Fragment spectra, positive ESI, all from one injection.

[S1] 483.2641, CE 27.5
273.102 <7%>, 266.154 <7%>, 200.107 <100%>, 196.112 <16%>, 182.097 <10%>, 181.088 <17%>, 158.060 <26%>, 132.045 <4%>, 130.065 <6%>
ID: Ion C31H35N2O3+; neutral C31H34N2O3, RDBE 16; structure open.
Peaks: 130.065 C9H8N+ | 132.045 C8H6NO+ | 158.060 C10H8NO+ | 181.088 C13H11N+• | 182.097 C13H12N+ | 196.112 C14H14N+ | 200.107 C13H14NO+ | 266.154 C18H20NO+ | 273.102 C18H13N2O+

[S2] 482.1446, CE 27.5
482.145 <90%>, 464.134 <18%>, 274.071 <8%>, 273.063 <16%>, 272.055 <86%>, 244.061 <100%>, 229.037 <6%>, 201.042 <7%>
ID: Ion C25H24NO9+, likely [M+H]+ of C25H23NO9; structure open. Likely class: Benzodioxanes.
Peaks: 244.061 C13H10NO4+ | 272.055 C14H10NO5+ | 274.071 C14H12NO5+ | 464.134 C25H22NO8+ (H2O lost) | 482.145 precursor

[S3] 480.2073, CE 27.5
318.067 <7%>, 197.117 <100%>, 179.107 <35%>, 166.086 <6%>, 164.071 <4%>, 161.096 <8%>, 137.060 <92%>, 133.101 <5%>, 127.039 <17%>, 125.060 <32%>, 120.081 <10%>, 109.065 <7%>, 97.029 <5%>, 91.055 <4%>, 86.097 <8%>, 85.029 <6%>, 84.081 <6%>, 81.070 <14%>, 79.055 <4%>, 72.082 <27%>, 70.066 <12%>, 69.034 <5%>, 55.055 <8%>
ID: Composition C20H34NO12+; not identified further.
Peaks: 55.055 C4H7+ | 69.034 C4H5O+ | 79.055 C6H7+ | 81.070 C6H9+ | 85.029 C4H5O2+ | 91.055 C7H7+ | 97.029 C5H5O2+ | 109.065 C7H9O+ | 125.060 C7H9O2+ | 127.039 C6H7O3+ | 133.101 C10H13+ | 137.060 C8H9O2+ | 161.096 C11H13O+ | 164.071 C9H10NO2+ | 166.086 C9H12NO2+ | 179.107 C11H15O2+ | 197.117 C11H17O3+ | 318.067 C8H16NO12+

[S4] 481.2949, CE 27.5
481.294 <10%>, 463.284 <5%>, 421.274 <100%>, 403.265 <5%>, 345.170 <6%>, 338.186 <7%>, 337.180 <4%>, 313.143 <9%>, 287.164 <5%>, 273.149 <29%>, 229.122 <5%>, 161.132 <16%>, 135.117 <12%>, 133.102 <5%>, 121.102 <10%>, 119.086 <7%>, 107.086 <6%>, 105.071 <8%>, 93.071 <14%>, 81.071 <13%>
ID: Composition C30H41O5+; not identified further.
Peaks: 81.071 C6H9+ | 93.071 C7H9+ | 105.071 C8H9+ | 107.086 C8H11+ | 119.086 C9H11+ | 121.102 C9H13+ | 133.102 C10H13+ | 135.117 C10H15+ | 161.132 C12H17+ | 229.122 C15H17O2+ | 273.149 C17H21O3+ | 287.164 C18H23O3+ | 313.143 C19H21O4+ | 337.180 C22H25O3+ | 345.170 C20H25O5+ | 403.265 C28H35O2+ (C2H6O3 lost) | 421.274 C28H37O3+ (C2H4O2 lost) | 463.284 C30H39O4+ (H2O lost) | 481.294 precursor

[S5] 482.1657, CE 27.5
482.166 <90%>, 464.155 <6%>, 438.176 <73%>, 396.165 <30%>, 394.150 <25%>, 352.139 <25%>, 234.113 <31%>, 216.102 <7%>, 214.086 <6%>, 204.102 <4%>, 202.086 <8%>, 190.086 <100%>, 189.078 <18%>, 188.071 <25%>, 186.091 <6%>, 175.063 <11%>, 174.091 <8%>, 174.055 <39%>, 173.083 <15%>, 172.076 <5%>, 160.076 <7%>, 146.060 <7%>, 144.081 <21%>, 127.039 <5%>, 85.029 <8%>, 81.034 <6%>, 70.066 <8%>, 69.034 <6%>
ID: Formula only (level 4): ion C22H28NO11+; adduct uncertain.
Peaks: 69.034 C4H5O+ | 70.066 C4H8N+ | 81.034 C5H5O+ | 85.029 C4H5O2+ | 127.039 C6H7O3+ | 144.081 C10H10N+ | 146.060 C9H8NO+ | 160.076 C10H10NO+ | 172.076 C11H10NO+ | 173.083 C11H11NO+• | 174.055 C10H8NO2+ | 174.091 C11H12NO+ | 175.063 C10H9NO2+• | 186.091 C12H12NO+ | 188.071 C11H10NO2+ | 189.078 C11H11NO2+• | 190.086 C11H12NO2+ | 202.086 C12H12NO2+ | 204.102 C12H14NO2+ | 214.086 C13H12NO2+ | 216.102 C13H14NO2+ | 234.113 C13H16NO3+ | 352.139 C17H22NO7+ | 394.150 C19H24NO8+ (C3H4O3 lost) | 396.165 C19H26NO8+ (C3H2O3 lost) | 438.176 C21H28NO9+ (CO2 lost) | 464.155 C22H26NO10+ (H2O lost) | 482.166 precursor

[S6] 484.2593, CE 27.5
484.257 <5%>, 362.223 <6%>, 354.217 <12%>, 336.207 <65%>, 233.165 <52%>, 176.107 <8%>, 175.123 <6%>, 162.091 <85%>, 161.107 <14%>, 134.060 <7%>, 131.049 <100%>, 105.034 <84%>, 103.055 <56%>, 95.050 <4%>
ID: Ion C30H34N3O3+, likely [M+H]+ of C30H33N3O3; structure open.
Peaks: 95.050 C6H7O+ | 103.055 C8H7+ | 105.034 C7H5O+ | 131.049 C9H7O+ | 134.060 C8H8NO+ | 161.107 C10H13N2+ | 162.091 C10H12NO+ | 175.123 C11H15N2+ | 176.107 C11H14NO+ | 233.165 C14H21N2O+ | 336.207 C21H26N3O+ | 354.217 C21H28N3O2+ | 362.223 C23H28N3O+ | 484.257 precursor
Chance of each structure for C30H33N3O3 [M+H]+: 15% O=C(NCCCCN(CCCNC(=O)c1ccccc1)C(=O)C=Cc1ccccc1)c1ccccc1 (in silico) | 85% other

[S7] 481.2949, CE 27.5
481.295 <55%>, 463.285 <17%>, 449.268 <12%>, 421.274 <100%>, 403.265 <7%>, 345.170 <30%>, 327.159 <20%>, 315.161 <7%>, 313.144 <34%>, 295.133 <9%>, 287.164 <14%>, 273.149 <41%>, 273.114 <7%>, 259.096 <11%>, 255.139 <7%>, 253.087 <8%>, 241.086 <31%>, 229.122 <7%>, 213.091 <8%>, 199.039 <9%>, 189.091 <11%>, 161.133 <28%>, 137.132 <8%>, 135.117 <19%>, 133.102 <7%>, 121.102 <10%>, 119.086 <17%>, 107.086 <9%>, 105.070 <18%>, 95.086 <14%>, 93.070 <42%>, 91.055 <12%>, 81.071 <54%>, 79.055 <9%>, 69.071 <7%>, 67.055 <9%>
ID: Composition C30H41O5+; not identified further.
Peaks: 67.055 C5H7+ | 69.071 C5H9+ | 79.055 C6H7+ | 81.071 C6H9+ | 91.055 C7H7+ | 93.070 C7H9+ | 95.086 C7H11+ | 105.070 C8H9+ | 107.086 C8H11+ | 119.086 C9H11+ | 121.102 C9H13+ | 133.102 C10H13+ | 135.117 C10H15+ | 137.132 C10H17+ | 161.133 C12H17+ | 189.091 C12H13O2+ | 199.039 C12H7O3+ | 213.091 C14H13O2+ | 229.122 C15H17O2+ | 241.086 C15H13O3+ | 253.087 C16H13O3+ | 255.139 C17H19O2+ | 273.149 C17H21O3+ | 287.164 C18H23O3+ | 295.133 C19H19O3+ | 313.144 C19H21O4+ | 327.159 C20H23O4+ | 345.170 C20H25O5+ | 403.265 C28H35O2+ (C2H6O3 lost) | 421.274 C28H37O3+ (C2H4O2 lost) | 449.268 C29H37O4+ (CH4O lost) | 463.285 C30H39O4+ (H2O lost) | 481.295 precursor

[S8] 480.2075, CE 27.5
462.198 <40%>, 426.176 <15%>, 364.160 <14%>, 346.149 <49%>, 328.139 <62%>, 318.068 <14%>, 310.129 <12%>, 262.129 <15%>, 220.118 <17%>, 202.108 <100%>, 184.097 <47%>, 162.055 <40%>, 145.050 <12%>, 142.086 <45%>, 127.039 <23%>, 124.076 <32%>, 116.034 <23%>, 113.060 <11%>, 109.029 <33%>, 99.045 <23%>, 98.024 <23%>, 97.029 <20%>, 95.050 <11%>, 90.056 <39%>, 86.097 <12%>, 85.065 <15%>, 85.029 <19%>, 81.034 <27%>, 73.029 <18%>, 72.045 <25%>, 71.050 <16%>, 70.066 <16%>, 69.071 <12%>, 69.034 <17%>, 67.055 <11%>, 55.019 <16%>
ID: Composition C20H34NO12+; not identified further.
Peaks: 55.019 C3H3O+ | 67.055 C5H7+ | 69.034 C4H5O+ | 69.071 C5H9+ | 70.066 C4H8N+ | 71.050 C4H7O+ | 72.045 C3H6NO+ | 73.029 C3H5O2+ | 81.034 C5H5O+ | 85.029 C4H5O2+ | 85.065 C5H9O+ | 86.097 C5H12N+ | 90.056 C3H8NO2+ | 95.050 C6H7O+ | 97.029 C5H5O2+ | 98.024 C4H4NO2+ | 99.045 C5H7O2+ | 109.029 C6H5O2+ | 113.060 C6H9O2+ | 116.034 C4H6NO3+ | 124.076 C7H10NO+ | 127.039 C6H7O3+ | 142.086 C7H12NO2+ | 145.050 C6H9O4+ | 162.055 C9H8NO2+ | 184.097 C9H14NO3+ | 202.108 C9H16NO4+ | 220.118 C9H18NO5+ | 262.129 C11H20NO6+ | 318.068 C8H16NO12+ | 328.139 C15H22NO7+ | 346.149 C15H24NO8+ | 364.160 C15H26NO9+ | 426.176 C20H28NO9+ (3 H2O lost) | 462.198 C20H32NO11+ (H2O lost)

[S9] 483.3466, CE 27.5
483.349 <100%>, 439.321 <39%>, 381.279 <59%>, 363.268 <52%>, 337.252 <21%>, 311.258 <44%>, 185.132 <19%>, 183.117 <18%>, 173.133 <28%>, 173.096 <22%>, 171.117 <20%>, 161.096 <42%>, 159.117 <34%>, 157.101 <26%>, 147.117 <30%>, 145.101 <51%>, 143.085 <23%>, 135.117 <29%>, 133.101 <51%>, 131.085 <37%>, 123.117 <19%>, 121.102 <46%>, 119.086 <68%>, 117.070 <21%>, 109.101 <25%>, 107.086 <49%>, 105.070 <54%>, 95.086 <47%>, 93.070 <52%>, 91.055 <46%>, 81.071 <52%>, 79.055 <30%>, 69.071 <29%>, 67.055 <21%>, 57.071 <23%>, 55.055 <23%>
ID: Composition C31H47O4+; not identified further.
Peaks: 55.055 C4H7+ | 57.071 C4H9+ | 67.055 C5H7+ | 69.071 C5H9+ | 79.055 C6H7+ | 81.071 C6H9+ | 91.055 C7H7+ | 93.070 C7H9+ | 95.086 C7H11+ | 105.070 C8H9+ | 107.086 C8H11+ | 109.101 C8H13+ | 117.070 C9H9+ | 119.086 C9H11+ | 121.102 C9H13+ | 123.117 C9H15+ | 131.085 C10H11+ | 133.101 C10H13+ | 135.117 C10H15+ | 143.085 C11H11+ | 145.101 C11H13+ | 147.117 C11H15+ | 157.101 C12H13+ | 159.117 C12H15+ | 161.096 C11H13O+ | 171.117 C13H15+ | 173.096 C12H13O+ | 173.133 C13H17+ | 183.117 C14H15+ | 185.132 C14H17+ | 311.258 C19H35O3+ | 363.268 C26H35O+ | 381.279 C26H37O2+ | 439.321 C29H43O3+ (C2H4O lost) | 483.349 precursor

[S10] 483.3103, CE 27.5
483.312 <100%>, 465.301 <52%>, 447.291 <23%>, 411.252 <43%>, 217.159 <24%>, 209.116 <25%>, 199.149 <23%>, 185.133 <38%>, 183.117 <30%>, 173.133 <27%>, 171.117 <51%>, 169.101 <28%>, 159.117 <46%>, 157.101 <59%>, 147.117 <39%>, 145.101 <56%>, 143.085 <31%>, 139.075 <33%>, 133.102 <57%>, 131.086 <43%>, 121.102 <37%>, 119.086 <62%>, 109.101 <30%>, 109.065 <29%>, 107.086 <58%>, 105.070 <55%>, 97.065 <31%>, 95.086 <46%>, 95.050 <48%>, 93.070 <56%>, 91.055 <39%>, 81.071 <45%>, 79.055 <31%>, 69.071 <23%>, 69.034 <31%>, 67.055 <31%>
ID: Tentative composition C30H43O5+.
Peaks: 67.055 C5H7+ | 69.034 C4H5O+ | 69.071 C5H9+ | 79.055 C6H7+ | 81.071 C6H9+ | 91.055 C7H7+ | 93.070 C7H9+ | 95.050 C6H7O+ | 95.086 C7H11+ | 97.065 C6H9O+ | 105.070 C8H9+ | 107.086 C8H11+ | 109.065 C7H9O+ | 109.101 C8H13+ | 119.086 C9H11+ | 121.102 C9H13+ | 131.086 C10H11+ | 133.102 C10H13+ | 139.075 C8H11O2+ | 143.085 C11H11+ | 145.101 C11H13+ | 147.117 C11H15+ | 157.101 C12H13+ | 159.117 C12H15+ | 169.101 C13H13+ | 171.117 C13H15+ | 173.133 C13H17+ | 183.117 C14H15+ | 185.133 C14H17+ | 199.149 C15H19+ | 217.159 C15H21O+ | 447.291 C30H39O3+ (2 H2O lost) | 465.301 C30H41O4+ (H2O lost) | 483.312 precursor

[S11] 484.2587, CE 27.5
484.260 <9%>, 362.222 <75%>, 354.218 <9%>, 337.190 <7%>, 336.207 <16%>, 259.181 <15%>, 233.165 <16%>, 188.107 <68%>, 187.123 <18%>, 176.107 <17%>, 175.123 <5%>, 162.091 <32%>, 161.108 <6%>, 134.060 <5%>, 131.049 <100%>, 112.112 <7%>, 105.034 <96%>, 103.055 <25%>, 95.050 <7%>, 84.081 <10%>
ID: Ion C30H34N3O3+, likely [M+H]+ of C30H33N3O3; structure open.
Peaks: 84.081 C5H10N+ | 95.050 C6H7O+ | 103.055 C8H7+ | 105.034 C7H5O+ | 112.112 C7H14N+ | 131.049 C9H7O+ | 134.060 C8H8NO+ | 161.108 C10H13N2+ | 162.091 C10H12NO+ | 175.123 C11H15N2+ | 176.107 C11H14NO+ | 187.123 C12H15N2+ | 188.107 C12H14NO+ | 233.165 C14H21N2O+ | 259.181 C16H23N2O+ | 336.207 C21H26N3O+ | 354.218 C21H28N3O2+ | 362.222 C23H28N3O+ | 484.260 precursor
Chance of each structure for C30H33N3O3 [M+H]+: 15% O=C(NCCCCN(CCCNC(=O)c1ccccc1)C(=O)C=Cc1ccccc1)c1ccccc1 (in silico) | 85% other

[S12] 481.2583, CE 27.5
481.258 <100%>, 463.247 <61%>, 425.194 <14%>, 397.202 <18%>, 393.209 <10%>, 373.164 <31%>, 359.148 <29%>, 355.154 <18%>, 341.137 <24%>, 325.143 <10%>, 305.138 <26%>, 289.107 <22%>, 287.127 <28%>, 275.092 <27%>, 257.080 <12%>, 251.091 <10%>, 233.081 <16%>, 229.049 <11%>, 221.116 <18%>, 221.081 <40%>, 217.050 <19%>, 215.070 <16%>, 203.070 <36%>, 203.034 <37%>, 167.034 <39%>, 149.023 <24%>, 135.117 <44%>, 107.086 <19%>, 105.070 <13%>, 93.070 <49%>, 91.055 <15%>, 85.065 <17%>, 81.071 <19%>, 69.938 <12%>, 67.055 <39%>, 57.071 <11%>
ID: Precursor ion composition C29H37O6+; no structure assigned.
Peaks: 57.071 C4H9+ | 67.055 C5H7+ | 81.071 C6H9+ | 85.065 C5H9O+ | 91.055 C7H7+ | 93.070 C7H9+ | 105.070 C8H9+ | 107.086 C8H11+ | 135.117 C10H15+ | 149.023 C8H5O3+ | 167.034 C8H7O4+ | 203.034 C11H7O4+ | 203.070 C12H11O3+ | 215.070 C13H11O3+ | 217.050 C12H9O4+ | 221.081 C12H13O4+ | 229.049 C13H9O4+ | 233.081 C13H13O4+ | 275.092 C15H15O5+ | 289.107 C16H17O5+ | 355.154 C21H23O5+ | 359.148 C20H23O6+ | 373.164 C21H25O6+ | 397.202 C24H29O5+ (C5H8O lost) | 463.247 C29H35O5+ (H2O lost) | 481.258 precursor

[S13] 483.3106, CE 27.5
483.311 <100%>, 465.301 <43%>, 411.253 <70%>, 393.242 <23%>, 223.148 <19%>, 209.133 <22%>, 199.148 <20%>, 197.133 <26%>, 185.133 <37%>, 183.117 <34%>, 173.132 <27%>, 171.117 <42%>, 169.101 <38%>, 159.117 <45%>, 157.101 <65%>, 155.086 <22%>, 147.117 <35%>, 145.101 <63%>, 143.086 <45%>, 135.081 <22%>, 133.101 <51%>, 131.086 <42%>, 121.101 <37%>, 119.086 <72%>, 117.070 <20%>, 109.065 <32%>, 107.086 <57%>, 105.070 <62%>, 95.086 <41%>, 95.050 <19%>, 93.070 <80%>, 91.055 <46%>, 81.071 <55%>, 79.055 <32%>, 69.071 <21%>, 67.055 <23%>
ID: Composition C30H43O5+; not identified further.
Peaks: 67.055 C5H7+ | 69.071 C5H9+ | 79.055 C6H7+ | 81.071 C6H9+ | 91.055 C7H7+ | 93.070 C7H9+ | 95.050 C6H7O+ | 95.086 C7H11+ | 105.070 C8H9+ | 107.086 C8H11+ | 109.065 C7H9O+ | 117.070 C9H9+ | 119.086 C9H11+ | 121.101 C9H13+ | 131.086 C10H11+ | 133.101 C10H13+ | 135.081 C9H11O+ | 143.086 C11H11+ | 145.101 C11H13+ | 147.117 C11H15+ | 155.086 C12H11+ | 157.101 C12H13+ | 159.117 C12H15+ | 169.101 C13H13+ | 171.117 C13H15+ | 173.132 C13H17+ | 183.117 C14H15+ | 185.133 C14H17+ | 197.133 C15H17+ | 199.148 C15H19+ | 209.133 C16H17+ | 223.148 C17H19+ | 393.242 C26H33O3+ (C4H10O2 lost) | 411.253 C26H35O4+ (C4H8O lost) | 465.301 C30H41O4+ (H2O lost) | 483.311 precursor

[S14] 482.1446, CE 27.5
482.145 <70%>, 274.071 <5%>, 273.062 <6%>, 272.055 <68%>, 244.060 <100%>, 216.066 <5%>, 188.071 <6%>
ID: Ion C25H24NO9+, likely [M+H]+ of C25H23NO9; structure open.
Peaks: 188.071 C11H10NO2+ | 216.066 C12H10NO3+ | 244.060 C13H10NO4+ | 272.055 C14H10NO5+ | 273.062 C11H13O8+ | 274.071 C14H12NO5+ | 482.145 precursor

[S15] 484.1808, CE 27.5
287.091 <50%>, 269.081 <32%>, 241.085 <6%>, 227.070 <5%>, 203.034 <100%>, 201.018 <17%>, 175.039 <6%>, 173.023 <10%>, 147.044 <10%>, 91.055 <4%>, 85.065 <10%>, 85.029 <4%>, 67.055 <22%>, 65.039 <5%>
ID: Ion C22H30NO11+, likely [M+NH4]+ of C22H26O11; structure open.
Peaks: 65.039 C5H5+ | 67.055 C5H7+ | 85.029 C4H5O2+ | 85.065 C5H9O+ | 91.055 C7H7+ | 147.044 C9H7O2+ | 175.039 C10H7O3+ | 203.034 C11H7O4+ | 227.070 C14H11O3+ | 241.085 C15H13O3+ | 287.091 C16H15O5+
Chance of each structure for C22H26O11 [M+NH4]+: 20% CC(C)(OC1OC(CO)C(O)C(O)C1O)C(O)COc1c2occc2cc2ccc(=O)oc12 | 80% other

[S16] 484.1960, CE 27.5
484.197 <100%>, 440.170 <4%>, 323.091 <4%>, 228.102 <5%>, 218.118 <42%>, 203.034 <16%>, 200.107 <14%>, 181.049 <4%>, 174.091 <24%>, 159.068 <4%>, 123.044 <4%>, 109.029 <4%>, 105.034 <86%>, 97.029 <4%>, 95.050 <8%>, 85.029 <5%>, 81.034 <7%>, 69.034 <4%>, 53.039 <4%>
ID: Ion C26H30NO8+, likely [M+H]+ of C26H29NO8; structure open.
Peaks: 53.039 C4H5+ | 69.034 C4H5O+ | 81.034 C5H5O+ | 85.029 C4H5O2+ | 95.050 C6H7O+ | 97.029 C5H5O2+ | 105.034 C7H5O+ | 109.029 C6H5O2+ | 123.044 C7H7O2+ | 174.091 C11H12NO+ | 181.049 C9H9O4+ | 200.107 C13H14NO+ | 203.034 C11H7O4+ | 218.118 C13H16NO2+ | 228.102 C14H14NO2+ | 440.170 C24H26NO7+ (C2H4O lost) | 484.197 precursor

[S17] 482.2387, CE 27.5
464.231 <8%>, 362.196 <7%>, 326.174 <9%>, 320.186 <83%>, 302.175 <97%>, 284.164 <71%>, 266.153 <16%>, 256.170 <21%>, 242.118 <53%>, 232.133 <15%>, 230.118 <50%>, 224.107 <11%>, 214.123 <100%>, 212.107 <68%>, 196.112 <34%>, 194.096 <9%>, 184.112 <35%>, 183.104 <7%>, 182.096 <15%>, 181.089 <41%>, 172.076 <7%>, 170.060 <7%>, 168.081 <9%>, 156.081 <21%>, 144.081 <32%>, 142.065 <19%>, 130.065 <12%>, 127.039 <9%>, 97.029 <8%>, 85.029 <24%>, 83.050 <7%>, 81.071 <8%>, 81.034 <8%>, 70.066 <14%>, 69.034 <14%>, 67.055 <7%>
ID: Ion C24H36NO9+, likely [M+H]+ of C24H35NO9; structure open.
Peaks: 67.055 C5H7+ | 69.034 C4H5O+ | 70.066 C4H8N+ | 81.034 C5H5O+ | 81.071 C6H9+ | 83.050 C5H7O+ | 85.029 C4H5O2+ | 97.029 C5H5O2+ | 127.039 C6H7O3+ | 130.065 C9H8N+ | 142.065 C10H8N+ | 144.081 C10H10N+ | 156.081 C11H10N+ | 168.081 C12H10N+ | 170.060 C11H8NO+ | 172.076 C11H10NO+ | 181.089 C13H11N+• | 182.096 C13H12N+ | 184.112 C13H14N+ | 194.096 C14H12N+ | 196.112 C14H14N+ | 212.107 C14H14NO+ | 214.123 C14H16NO+ | 224.107 C15H14NO+ | 230.118 C14H16NO2+ | 232.133 C14H18NO2+ | 242.118 C15H16NO2+ | 256.170 C17H22NO+ | 284.164 C18H22NO2+ | 302.175 C18H24NO3+ | 320.186 C18H26NO4+ | 362.196 C20H28NO5+

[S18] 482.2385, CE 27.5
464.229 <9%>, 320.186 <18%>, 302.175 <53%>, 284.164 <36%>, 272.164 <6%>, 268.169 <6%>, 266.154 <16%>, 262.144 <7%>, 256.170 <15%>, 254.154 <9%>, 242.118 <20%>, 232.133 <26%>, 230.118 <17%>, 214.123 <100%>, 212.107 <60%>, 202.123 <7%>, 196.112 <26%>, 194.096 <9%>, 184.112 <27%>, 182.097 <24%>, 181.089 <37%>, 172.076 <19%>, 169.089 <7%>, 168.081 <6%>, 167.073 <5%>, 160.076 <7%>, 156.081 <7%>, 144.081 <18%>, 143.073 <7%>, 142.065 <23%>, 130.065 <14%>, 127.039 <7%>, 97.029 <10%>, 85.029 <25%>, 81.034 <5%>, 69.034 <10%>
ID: Composition C24H36NO9+; not identified further.
Peaks: 69.034 C4H5O+ | 81.034 C5H5O+ | 85.029 C4H5O2+ | 97.029 C5H5O2+ | 127.039 C6H7O3+ | 130.065 C9H8N+ | 142.065 C10H8N+ | 144.081 C10H10N+ | 156.081 C11H10N+ | 160.076 C10H10NO+ | 168.081 C12H10N+ | 172.076 C11H10NO+ | 181.089 C13H11N+• | 182.097 C13H12N+ | 184.112 C13H14N+ | 194.096 C14H12N+ | 196.112 C14H14N+ | 202.123 C13H16NO+ | 212.107 C14H14NO+ | 214.123 C14H16NO+ | 230.118 C14H16NO2+ | 232.133 C14H18NO2+ | 242.118 C15H16NO2+ | 254.154 C17H20NO+ | 256.170 C17H22NO+ | 262.144 C15H20NO3+ | 268.169 C18H22NO+ | 272.164 C17H22NO2+ | 284.164 C18H22NO2+ | 302.175 C18H24NO3+ | 320.186 C18H26NO4+ | 464.229 C24H34NO8+ (H2O lost)

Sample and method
Organism listed for the study: Citrus trifoliata
Mass spectrometer: Q Exactive
Study: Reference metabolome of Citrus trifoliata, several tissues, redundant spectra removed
